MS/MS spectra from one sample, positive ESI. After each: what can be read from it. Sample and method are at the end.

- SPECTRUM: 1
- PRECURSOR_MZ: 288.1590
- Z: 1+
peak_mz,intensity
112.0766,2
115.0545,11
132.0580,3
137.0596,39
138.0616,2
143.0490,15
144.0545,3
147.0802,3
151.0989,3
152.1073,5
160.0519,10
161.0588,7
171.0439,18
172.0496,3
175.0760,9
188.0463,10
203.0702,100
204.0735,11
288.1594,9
Ion formula C17H22NO3+; adduct and structure open. Class: Phenols. Estimated probability 1.00. Observed at 5.3 min.
Peaks: 288.1594 C17H22NO3+ precursor | 203.0702 C12H11O3+ loss of C5H11N | 175.0760 C11H11O2+ loss of C6H11NO | 171.0439 C11H7O2+ loss of C6H15NO | 161.0588 C10H9O2+ loss of C7H13NO | 152.1073 C9H14NO+ loss of C8H8O2 | 143.0490 C10H7O+ loss of C7H15NO2 | 137.0596 C8H9O2+ loss of C9H13NO | 115.0545 C9H7+ loss of C8H15NO3

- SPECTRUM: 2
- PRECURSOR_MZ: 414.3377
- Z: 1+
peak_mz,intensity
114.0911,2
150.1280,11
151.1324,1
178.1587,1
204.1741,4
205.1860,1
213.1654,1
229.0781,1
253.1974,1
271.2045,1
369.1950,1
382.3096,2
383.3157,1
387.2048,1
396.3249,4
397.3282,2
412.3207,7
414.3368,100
Ion formula C27H44NO2+; adduct and structure open. Class: Steroids and steroid derivatives. Estimated probability 0.92. Observed at 5.5 min.
Peaks: 414.3368 C27H44NO2+ precursor | 396.3249 C27H42NO+ loss of H2O | 382.3096 C26H40NO+ loss of CH4O | 204.1741 C14H22N+ | 178.1587 C12H20N+ | 150.1280 C10H16N+ | 114.0911 C6H12NO+

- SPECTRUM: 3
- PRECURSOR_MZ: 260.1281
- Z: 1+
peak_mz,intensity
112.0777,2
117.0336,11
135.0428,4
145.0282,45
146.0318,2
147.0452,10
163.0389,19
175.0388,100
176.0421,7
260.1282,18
Ilepcimide, C15H17NO3, [M+H]+, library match (level 2). SMILES O=C(C=Cc1ccc2c(c1)OCO2)N1CCCCC1 Isomers are not excluded. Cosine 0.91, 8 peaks. Observed at 5.5 min.
Peaks: 260.1282 C15H18NO3+ precursor | 175.0388 C10H7O3+ (piece *C(=O)C=Cc1ccc2c(c1)OCO2) | 163.0389 C9H7O3+ caffeoyl acylium | 145.0282 C9H5O2+ loss of C6H13NO | 117.0336 C8H5O+ loss of C7H13NO2

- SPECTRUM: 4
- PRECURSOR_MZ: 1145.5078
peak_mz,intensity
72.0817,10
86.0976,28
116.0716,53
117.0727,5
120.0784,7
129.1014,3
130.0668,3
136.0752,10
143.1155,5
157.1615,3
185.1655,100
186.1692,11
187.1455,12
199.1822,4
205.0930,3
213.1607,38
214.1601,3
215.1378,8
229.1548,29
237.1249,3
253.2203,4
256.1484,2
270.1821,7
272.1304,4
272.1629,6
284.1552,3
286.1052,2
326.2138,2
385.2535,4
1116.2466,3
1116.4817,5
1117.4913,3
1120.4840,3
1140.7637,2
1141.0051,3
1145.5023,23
Not annotated. Observed at 5.6 min.

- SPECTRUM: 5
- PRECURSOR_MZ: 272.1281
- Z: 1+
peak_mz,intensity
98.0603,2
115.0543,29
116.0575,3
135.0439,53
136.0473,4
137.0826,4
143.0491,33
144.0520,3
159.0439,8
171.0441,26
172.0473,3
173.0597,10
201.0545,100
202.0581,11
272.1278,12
Putatively Piperyline (C16H17NO3, [M+H]+): O=C(C=CC=Cc1ccc2c(c1)OCO2)N1CCCC1 Regioisomers cannot be ruled out by MS2. Class: Organoheterocyclic compounds > Benzodioxoles. Observed at 5.6 min.
Peaks: 272.1278 C16H18NO3+ precursor | 201.0545 C12H9O3+ (piece *C(=O)C=CC=Cc1ccc2c(c1)OCO2) | 173.0597 C11H9O2+ (piece *C=CC=Cc1ccc2c(c1)OCO2) | 171.0441 C11H7O2+ loss of C5H11NO | 159.0439 C10H7O2+ loss of C6H11NO | 143.0491 C10H7O+ loss of C6H11NO2 | 135.0439 C8H7O2+ loss of C8H11NO | 115.0543 C9H7+ loss of C7H11NO3 | 98.0603 C5H8NO+ (piece *C(=O)N1CCCC1)

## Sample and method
Source given for the study: food metagenome
Instrument: maXis
Preparation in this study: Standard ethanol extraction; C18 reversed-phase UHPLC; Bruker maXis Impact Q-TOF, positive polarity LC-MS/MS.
Study design: Global FoodOmics survey of metabolites in many fruits and vegetables, extracted with ethanol. Each run is a different food item, with no experimental treatment groups, plus blanks and a standard mix.
Method: C18 RP-UHPLC, positive mode, maXis Impact
Extract: ethanol
Data set: GFOP - Food - Plate12 fruit vegetable
MassIVE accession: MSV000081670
